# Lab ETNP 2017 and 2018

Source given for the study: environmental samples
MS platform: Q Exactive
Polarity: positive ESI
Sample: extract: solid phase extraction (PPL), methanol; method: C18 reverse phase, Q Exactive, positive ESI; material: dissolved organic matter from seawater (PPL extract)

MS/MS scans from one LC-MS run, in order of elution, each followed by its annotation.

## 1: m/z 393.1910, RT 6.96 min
peak 213.127 I=42 <C15H17O+> | peak 255.138 I=53 <C17H19O2+> | peak 269.154 I=62 <C18H21O2+> | peak 283.133 I=43 <C18H19O3+> | peak 287.128 I=47 <C17H19O4+> | peak 287.165 I=40 <C18H23O3+> | peak 297.149 I=55 <C19H21O3+> | peak 301.144 I=46 <C18H21O4+> |
peak 315.123 I=40 <C18H19O5+> | peak 315.160 I=57 <C19H23O4+> | peak 329.138 I=45 <C19H21O5+> | peak 329.175 I=82 <C20H25O4+> | peak 333.165 I=40 | peak 347.186 I=52 <C20H27O5+> | peak 357.170 I=57 <C21H25O5+> | peak 375.139 I=43 |
peak 375.181 I=87 <C21H27O6+> | peak 393.192 I=100 <C21H29O7+ (precursor)>
Assignment: Ion C21H29O7+, likely [M+H]+ of C21H28O7; structure open. Likely class: Prenol lipids. (p = 0.85)

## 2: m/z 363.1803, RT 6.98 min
peak 157.102 I=32 <C12H13+> | peak 173.096 I=30 <C12H13O+> | peak 211.149 I=28 <C16H19+> | peak 213.128 I=31 <C15H17O+> | peak 215.106 I=35 <C14H15O2+> | peak 243.139 I=32 <C16H19O2+> | peak 253.159 I=28 <C18H21O+> | peak 257.154 I=42 <C17H21O2+> |
peak 271.170 I=52 <C18H23O2+> | peak 281.154 I=29 <C19H21O2+> | peak 285.149 I=41 <C18H21O3+> | peak 299.165 I=74 <C19H23O3+> | peak 303.160 I=30 <C18H23O4+> | peak 317.139 I=30 <C18H21O5+> | peak 317.175 I=63 <C19H25O4+> | peak 327.159 I=48 <C20H23O4+> |
peak 345.170 I=100 <C20H25O5+> | peak 363.181 I=98 <C20H27O6+ (precursor)>
Assignment: Ion C20H27O6+, likely [M+H]+ of C20H26O6; structure open. (p = 0.92)

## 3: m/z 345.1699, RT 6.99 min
peak 157.102 I=14 <C12H13+> | peak 183.117 I=8 <C14H15+> | peak 197.096 I=10 <C14H13O+> | peak 197.132 I=9 <C15H17+> | peak 201.091 I=9 <C13H13O2+> | peak 211.113 I=9 <C15H15O+> | peak 211.149 I=8 <C16H19+> | peak 239.144 I=9 <C17H19O+> |
peak 243.103 I=9 <C15H15O3+> | peak 271.097 I=11 <C16H15O4+> | peak 271.170 I=9 <C18H23O2+> | peak 281.154 I=20 <C19H21O2+> | peak 285.149 I=11 <C18H21O3+> | peak 299.165 I=25 <C19H23O3+> | peak 309.148 I=9 <C20H21O3+> | peak 327.122 I=9 |
peak 327.160 I=27 <C20H23O4+> | peak 345.170 I=100 <C20H25O5+ (precursor)>
Assignment: Composition C20H25O5+; not identified further. (p = 1.00)

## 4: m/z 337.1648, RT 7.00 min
peak 107.086 I=16 <C8H11+> | peak 109.101 I=13 <C8H13+> | peak 119.086 I=13 <C9H11+> | peak 157.101 I=15 <C12H13+> | peak 159.117 I=14 <C12H15+> | peak 171.117 I=15 <C13H15+> | peak 203.107 I=14 <C13H15O2+> | peak 213.128 I=25 <C15H17O+> |
peak 217.123 I=13 <C14H17O2+> | peak 227.144 I=14 <C16H19O+> | peak 231.138 I=28 <C15H19O2+> | peak 245.154 I=19 <C16H21O2+> | peak 259.133 I=100 <C16H19O3+> | peak 273.149 I=32 <C17H21O3+> | peak 291.160 I=22 <C17H23O4+> | peak 301.144 I=27 <C18H21O4+> |
peak 319.155 I=61 <C18H23O5+> | peak 337.165 I=40 <C18H25O6+ (precursor)>
Assignment: Ion C18H25O6+, likely [M+H]+ of C18H24O6; structure open. (p = 0.95)

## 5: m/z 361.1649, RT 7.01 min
peak 145.101 I=14 <C11H13+> | peak 161.096 I=15 <C11H13O+> | peak 183.117 I=14 <C14H15+> | peak 187.112 I=13 <C13H15O+> | peak 209.132 I=15 <C16H17+> | peak 211.112 I=14 <C15H15O+> | peak 213.127 I=17 <C15H17O+> | peak 241.122 I=18 <C16H17O2+> |
peak 255.138 I=28 <C17H19O2+> | peak 269.154 I=22 <C18H21O2+> | peak 283.133 I=18 <C18H19O3+> | peak 297.149 I=25 <C19H21O3+> | peak 301.144 I=19 <C18H21O4+> | peak 315.159 I=44 <C19H23O4+> | peak 325.143 I=20 <C20H21O4+> | peak 343.154 I=47 <C20H23O5+> |
peak 343.192 I=14 | peak 361.165 I=100 <C20H25O6+ (precursor)>
Assignment: Composition C20H25O6+; not identified further. (p = 1.00)

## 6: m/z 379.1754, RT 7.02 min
peak 171.117 I=40 <C13H15+> | peak 203.107 I=34 <C13H15O2+> | peak 213.127 I=36 <C15H17O+> | peak 241.123 I=38 <C16H17O2+> | peak 255.138 I=43 <C17H19O2+> | peak 269.154 I=46 <C18H21O2+> | peak 273.148 I=36 <C17H21O3+> | peak 283.134 I=38 <C18H19O3+> |
peak 287.128 I=34 <C17H19O4+> | peak 287.165 I=37 <C18H23O3+> | peak 297.149 I=35 <C19H21O3+> | peak 301.144 I=57 <C18H21O4+> | peak 315.159 I=79 <C19H23O4+> | peak 319.154 I=35 <C18H23O5+> | peak 333.170 I=65 <C19H25O5+> | peak 343.154 I=51 <C20H23O5+> |
peak 361.165 I=85 <C20H25O6+> | peak 379.176 I=100 <C20H27O7+ (precursor)>
Assignment: Ion C20H27O7+, likely [M+H]+ of C20H26O7; structure open. (p = 0.90)

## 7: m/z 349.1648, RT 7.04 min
peak 157.101 I=27 <C12H13+> | peak 171.117 I=29 <C13H15+> | peak 187.112 I=26 <C13H15O+> | peak 197.133 I=26 <C15H17+> | peak 229.123 I=35 <C15H17O2+> | peak 243.138 I=41 <C16H19O2+> | peak 257.154 I=34 <C17H21O2+> | peak 271.133 I=38 <C17H19O3+> |
peak 285.149 I=58 <C18H21O3+> | peak 285.185 I=48 | peak 289.144 I=32 <C17H21O4+> | peak 303.159 I=63 <C18H23O4+> | peak 303.196 I=43 | peak 313.144 I=32 <C19H21O4+> | peak 313.181 I=36 | peak 331.154 I=70 <C19H23O5+> |
peak 331.191 I=51 | peak 349.164 I=100 <C19H25O6+ (precursor)>
Assignment: Ion C19H25O6+, likely [M+H]+ of C19H24O6; structure open. (p = 0.88)

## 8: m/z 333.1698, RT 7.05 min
peak 157.101 I=26 <C12H13+> | peak 159.117 I=22 <C12H15+> | peak 171.117 I=38 <C13H15+> | peak 187.112 I=24 <C13H15O+> | peak 199.112 I=23 <C14H15O+> | peak 213.127 I=22 <C15H17O+> | peak 227.143 I=34 <C16H19O+> | peak 241.122 I=23 <C16H17O2+> |
peak 241.158 I=25 <C17H21O+> | peak 245.154 I=21 <C16H21O2+> | peak 255.138 I=24 <C17H19O2+> | peak 269.154 I=55 <C18H21O2+> | peak 273.149 I=27 <C17H21O3+> | peak 287.165 I=86 <C18H23O3+> | peak 297.149 I=39 <C19H21O3+> | peak 315.123 I=22 |
peak 315.160 I=72 <C19H23O4+> | peak 333.170 I=100 <C19H25O5+ (precursor)>
Assignment: Composition C19H25O5+; not identified further. (p = 1.00)

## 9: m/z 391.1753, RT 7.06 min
peak 149.024 I=100 <C8H5O3+> | peak 167.034 I=12 <C8H7O4+> | peak 183.117 I=3 | peak 197.132 I=4 | peak 225.128 I=4 | peak 253.124 I=3 | peak 285.149 I=4 | peak 299.164 I=4 |
peak 313.144 I=5 <C19H21O4+> | peak 327.159 I=6 <C20H23O4+> | peak 327.196 I=3 | peak 331.155 I=3 | peak 345.170 I=4 <C20H25O5+> | peak 355.156 I=4 | peak 355.190 I=3 | peak 373.164 I=7 <C21H25O6+> |
peak 373.204 I=3 | peak 391.175 I=18 <C21H27O7+ (precursor)>
Assignment: Composition C21H27O7+; not identified further. (p = 0.99)

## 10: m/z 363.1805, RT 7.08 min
peak 95.086 I=26 <C7H11+> | peak 157.101 I=32 <C12H13+> | peak 171.117 I=34 <C13H15+> | peak 183.117 I=29 <C14H15+> | peak 225.128 I=26 <C16H17O+> | peak 229.122 I=29 <C15H17O2+> | peak 239.144 I=29 <C17H19O+> | peak 257.154 I=39 <C17H21O2+> |
peak 271.134 I=27 <C17H19O3+> | peak 271.170 I=41 <C18H23O2+> | peak 281.153 I=41 <C19H21O2+> | peak 285.149 I=37 <C18H21O3+> | peak 299.164 I=71 <C19H23O3+> | peak 303.160 I=33 <C18H23O4+> | peak 317.175 I=52 <C19H25O4+> | peak 327.160 I=45 <C20H23O4+> |
peak 345.170 I=81 <C20H25O5+> | peak 363.181 I=100 <C20H27O6+ (precursor)>
Assignment: Ion C20H27O6+, likely [M+H]+ of C20H26O6; structure open. (p = 0.89)

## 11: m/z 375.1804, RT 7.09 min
peak 105.070 I=14 <C8H9+> | peak 119.086 I=19 <C9H11+> | peak 173.097 I=17 <C12H13O+> | peak 183.118 I=15 <C14H15+> | peak 185.096 I=14 <C13H13O+> | peak 197.133 I=15 <C15H17+> | peak 209.133 I=16 <C16H17+> | peak 251.144 I=16 <C18H19O+> |
peak 255.139 I=18 <C17H19O2+> | peak 269.153 I=22 <C18H21O2+> | peak 283.170 I=19 <C19H23O2+> | peak 297.149 I=24 <C19H21O3+> | peak 311.164 I=28 <C20H23O3+> | peak 315.160 I=17 <C19H23O4+> | peak 329.176 I=32 <C20H25O4+> | peak 339.159 I=23 <C21H23O4+> |
peak 357.170 I=33 <C21H25O5+> | peak 375.180 I=100 <C21H27O6+ (precursor)>
Assignment: Composition C21H27O6+; not identified further. (p = 0.99)

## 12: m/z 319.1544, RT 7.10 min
peak 119.086 I=23 <C9H11+> | peak 157.102 I=29 <C12H13+> | peak 171.117 I=39 <C13H15+> | peak 185.133 I=26 <C14H17+> | peak 199.112 I=26 <C14H15O+> | peak 213.128 I=35 <C15H17O+> | peak 217.123 I=21 <C14H17O2+> | peak 227.144 I=30 <C16H19O+> |
peak 241.123 I=24 <C16H17O2+> | peak 245.154 I=22 <C16H21O2+> | peak 255.139 I=38 <C17H19O2+> | peak 259.133 I=31 <C16H19O3+> | peak 273.149 I=53 <C17H21O3+> | peak 273.185 I=21 | peak 283.133 I=27 <C18H19O3+> | peak 301.144 I=62 <C18H21O4+> |
peak 301.180 I=46 | peak 319.154 I=100 <C18H23O5+ (precursor)>
Assignment: Composition C18H23O5+; not identified further. (p = 1.00)

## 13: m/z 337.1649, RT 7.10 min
peak 121.101 I=34 <C9H13+> | peak 171.117 I=46 <C13H15+> | peak 185.133 I=31 <C14H17+> | peak 199.112 I=36 <C14H15O+> | peak 203.107 I=32 <C13H15O2+> | peak 203.144 I=30 <C14H19O+> | peak 213.127 I=30 <C15H17O+> | peak 217.123 I=41 <C14H17O2+> |
peak 227.143 I=30 <C16H19O+> | peak 231.139 I=59 <C15H19O2+> | peak 245.154 I=50 <C16H21O2+> | peak 255.138 I=34 <C17H19O2+> | peak 259.133 I=50 <C16H19O3+> | peak 273.149 I=82 <C17H21O3+> | peak 291.159 I=72 <C17H23O4+> | peak 301.144 I=42 <C18H21O4+> |
peak 319.154 I=100 <C18H23O5+> | peak 337.165 I=86 <C18H25O6+ (precursor)>
Assignment: Ion C18H25O6+, likely [M+H]+ of C18H24O6; structure open. (p = 0.99)

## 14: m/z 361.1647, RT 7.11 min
peak 119.086 I=13 <C9H11+> | peak 157.102 I=13 <C12H13+> | peak 171.117 I=16 <C13H15+> | peak 209.132 I=13 <C16H17+> | peak 227.108 I=14 | peak 227.144 I=15 <C16H19O+> | peak 241.123 I=16 <C16H17O2+> | peak 251.143 I=14 <C18H19O+> |
peak 255.139 I=20 <C17H19O2+> | peak 269.154 I=26 <C18H21O2+> | peak 283.134 I=18 <C18H19O3+> | peak 297.149 I=35 <C19H21O3+> | peak 297.186 I=15 | peak 301.144 I=20 <C18H21O4+> | peak 315.160 I=35 <C19H23O4+> | peak 343.155 I=43 <C20H23O5+> |
peak 343.192 I=22 | peak 361.164 I=100 <C20H25O6+ (precursor)>
Assignment: Composition C20H25O6+; not identified further. (p = 1.00)

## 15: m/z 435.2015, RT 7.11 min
peak 107.086 I=54 <C8H11+> | peak 109.065 I=59 <C7H9O+> | peak 133.101 I=52 <C10H13+> | peak 145.102 I=57 <C11H13+> | peak 157.102 I=62 <C12H13+> | peak 171.117 I=53 <C13H15+> | peak 173.096 I=53 <C12H13O+> | peak 227.107 I=53 <C15H15O2+> |
peak 269.118 I=60 <C17H17O3+> | peak 269.155 I=52 <C18H21O2+> | peak 283.133 I=53 <C18H19O3+> | peak 283.169 I=56 <C19H23O2+> | peak 339.160 I=57 <C21H23O4+> | peak 353.175 I=63 <C22H25O4+> | peak 357.171 I=65 <C21H25O5+> | peak 371.186 I=89 <C22H27O5+> |
peak 399.180 I=73 <C23H27O6+> | peak 417.190 I=100 <C23H29O7+>
Assignment: Ion C23H31O8+, likely [M+H]+ of C23H30O8; structure open. (p = 0.80)

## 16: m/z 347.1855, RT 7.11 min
peak 145.102 I=28 <C11H13+> | peak 157.102 I=31 <C12H13+> | peak 185.133 I=25 <C14H17+> | peak 213.128 I=32 <C15H17O+> | peak 227.108 I=25 <C15H15O2+> | peak 227.144 I=29 <C16H19O+> | peak 241.123 I=34 <C16H17O2+> | peak 241.159 I=33 <C17H21O+> |
peak 255.139 I=31 <C17H19O2+> | peak 283.134 I=42 <C18H19O3+> | peak 283.170 I=65 <C19H23O2+> | peak 287.165 I=28 <C18H23O3+> | peak 301.144 I=50 <C18H21O4+> | peak 301.180 I=46 <C19H25O3+> | peak 311.165 I=34 <C20H23O3+> | peak 329.138 I=37 |
peak 329.176 I=73 <C20H25O4+> | peak 347.186 I=100 <C20H27O5+ (precursor)>
Assignment: Composition C20H27O5+; not identified further. (p = 1.00)

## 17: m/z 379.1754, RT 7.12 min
peak 157.101 I=34 <C12H13+> | peak 171.117 I=36 <C13H15+> | peak 185.133 I=29 <C14H17+> | peak 199.112 I=36 <C14H15O+> | peak 241.123 I=44 <C16H17O2+> | peak 255.138 I=38 <C17H19O2+> | peak 259.134 I=33 <C16H19O3+> | peak 269.154 I=38 <C18H21O2+> |
peak 273.149 I=36 <C17H21O3+> | peak 283.134 I=31 <C18H19O3+> | peak 287.164 I=37 <C18H23O3+> | peak 301.144 I=53 <C18H21O4+> | peak 315.159 I=63 <C19H23O4+> | peak 319.155 I=32 <C18H23O5+> | peak 333.170 I=48 <C19H25O5+> | peak 343.154 I=51 <C20H23O5+> |
peak 361.165 I=67 <C20H25O6+> | peak 379.176 I=100 <C20H27O7+ (precursor)>
Assignment: Ion C20H27O7+, likely [M+H]+ of C20H26O7; structure open. (p = 0.88)

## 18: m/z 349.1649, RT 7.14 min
peak 159.117 I=29 <C12H15+> | peak 171.117 I=29 <C13H15+> | peak 185.133 I=29 <C14H17+> | peak 197.133 I=29 <C15H17+> | peak 225.128 I=35 <C16H17O+> | peak 229.122 I=32 <C15H17O2+> | peak 243.138 I=45 <C16H19O2+> | peak 257.154 I=45 <C17H21O2+> |
peak 271.133 I=38 <C17H19O3+> | peak 285.149 I=67 <C18H21O3+> | peak 285.185 I=33 | peak 289.144 I=32 <C17H21O4+> | peak 303.159 I=78 <C18H23O4+> | peak 313.144 I=38 <C19H21O4+> | peak 313.181 I=37 | peak 331.154 I=84 <C19H23O5+> |
peak 331.191 I=42 | peak 349.164 I=100 <C19H25O6+ (precursor)>
Assignment: Ion C19H25O6+, likely [M+H]+ of C19H24O6; structure open. (p = 0.87)

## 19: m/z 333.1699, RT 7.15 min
peak 157.101 I=22 <C12H13+> | peak 159.117 I=18 <C12H15+> | peak 171.117 I=28 <C13H15+> | peak 173.097 I=20 <C12H13O+> | peak 185.133 I=24 <C14H17+> | peak 199.112 I=19 <C14H15O+> | peak 213.127 I=20 | peak 217.087 I=21 <C13H13O3+> |
peak 227.143 I=25 <C16H19O+> | peak 241.158 I=22 <C17H21O+> | peak 255.139 I=25 <C17H19O2+> | peak 269.154 I=38 <C18H21O2+> | peak 273.149 I=23 <C17H21O3+> | peak 287.165 I=46 <C18H23O3+> | peak 297.149 I=24 <C19H21O3+> | peak 315.160 I=57 <C19H23O4+> |
peak 315.196 I=18 | peak 333.170 I=100 <C19H25O5+ (precursor)>
Assignment: Composition C19H25O5+; not identified further. (p = 1.00)

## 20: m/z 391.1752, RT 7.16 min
peak 119.086 I=3 | peak 149.023 I=100 <C8H5O3+> | peak 167.034 I=10 <C8H7O4+> | peak 171.117 I=3 | peak 243.138 I=3 | peak 253.122 I=3 | peak 267.138 I=3 | peak 285.149 I=4 |
peak 295.133 I=3 | peak 299.163 I=3 | peak 313.144 I=4 | peak 327.159 I=5 <C20H23O4+> | peak 331.154 I=3 | peak 345.169 I=5 <C20H25O5+> | peak 355.191 I=3 | peak 373.164 I=7 <C21H25O6+> |
peak 373.204 I=3 | peak 391.174 I=18 <C21H27O7+ (precursor)>
Assignment: Ion C21H27O7+, likely [M+H]+ of C21H26O7; structure open. (p = 0.75).
Chance of each structure for C21H26O7 [M+H]+: Salvinorin B, COC(=O)C1CC(O)C(=O)C2C1(C)CCC1C(=O)OC(c3ccoc3)CC12C: 0.24; C=C1CC23CC1(O)CCC2C12C=COC(O1)C(C)(C(=O)OC)C2C3C(=O)OC: 0.10; CCOC(=O)C1CC(O)CC2C1C1CC3(OC(c4ccoc4)CC23C)C(=O)O1: 0.06; not listed: 0.60
